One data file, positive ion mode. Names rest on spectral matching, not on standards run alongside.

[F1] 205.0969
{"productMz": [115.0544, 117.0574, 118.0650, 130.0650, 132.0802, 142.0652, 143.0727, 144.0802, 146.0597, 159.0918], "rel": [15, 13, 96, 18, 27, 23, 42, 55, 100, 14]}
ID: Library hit: Tryptophan; C11H12N2O2; [M+H]+; c1cccc2[nH]cc(CC(N)C(=O)O)c12. It comes off at 1.2 min.
Fragment ions: m/z 159.0918 C10H11N2+ tryptophan immonium; m/z 146.0597 C9H8NO+ loss of C2H5NO; m/z 144.0802 C10H10N+ loss of CH3NO2; m/z 142.0652 C10H8N+ loss of CH5NO2; m/z 132.0802 C9H10N+ loss of C2H3NO2; m/z 130.0650 C9H8N+ indolylmethyl (quinolinium); m/z 118.0650 C8H8N+ loss of C3H5NO2; m/z 115.0544 C9H7+ loss of C2H6N2O2

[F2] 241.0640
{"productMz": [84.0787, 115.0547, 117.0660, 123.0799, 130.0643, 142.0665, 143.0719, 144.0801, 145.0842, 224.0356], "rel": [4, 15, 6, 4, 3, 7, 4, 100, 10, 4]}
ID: Formula only (level 4): C10H12N2O3S, [M+H]+. It comes off at 1.2 min.
Fragment ions: m/z 224.0356 C10H10NO3S+ loss of NH3; m/z 144.0801 C10H10N+ loss of H3NO3S; m/z 123.0799 C8H11O+; m/z 117.0660 C4H9N2O2+; m/z 115.0547 C9H7+

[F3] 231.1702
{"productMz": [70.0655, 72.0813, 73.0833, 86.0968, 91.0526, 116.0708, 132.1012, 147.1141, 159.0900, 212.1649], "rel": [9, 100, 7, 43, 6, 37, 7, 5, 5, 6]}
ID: Ion C11H23N2O3+, likely [M+H]+ of C11H22N2O3; structure open. Class: Carboxylic acids and derivatives. It comes off at 1.7 min.
Fragment ions: m/z 132.1012 C6H14NO2+ loss of C5H9NO; m/z 116.0708 C5H10NO2+; m/z 91.0526 C7H7+; m/z 86.0968 C5H12N+; m/z 72.0813 C4H10N+; m/z 70.0655 C4H8N+

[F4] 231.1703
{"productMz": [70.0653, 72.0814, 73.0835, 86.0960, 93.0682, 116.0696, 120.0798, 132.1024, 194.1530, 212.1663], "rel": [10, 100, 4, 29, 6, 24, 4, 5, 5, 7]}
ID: Ion C11H23N2O3+, likely [M+H]+ of C11H22N2O3; structure open. It comes off at 1.8 min.
Fragment ions: m/z 132.1024 C6H14NO2+ loss of C5H9NO; m/z 116.0696 C5H10NO2+; m/z 93.0682 C7H9+; m/z 86.0960 C5H12N+; m/z 72.0814 C4H10N+; m/z 70.0653 C4H8N+

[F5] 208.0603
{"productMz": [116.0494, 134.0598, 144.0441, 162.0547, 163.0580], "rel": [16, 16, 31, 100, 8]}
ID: Ion formula C10H10NO4+; adduct and structure open. Class: Indoles and derivatives. It comes off at 2.2 min.
Fragment ions: m/z 162.0547 C9H8NO2+ loss of CH2O2; m/z 144.0441 C9H6NO+ loss of CH2O2 + H2O; m/z 134.0598 C8H8NO+ loss of C2H2O3; m/z 116.0494 C8H6N+ loss of C2H4O4

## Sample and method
Organism: Mus musculus
Instrument: maXis
Preparation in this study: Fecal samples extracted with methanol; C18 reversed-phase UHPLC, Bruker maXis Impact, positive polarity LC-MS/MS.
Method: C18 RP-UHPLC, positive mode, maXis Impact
Material: feces
Extract: methanol
Study: SEED Mouse Fecal
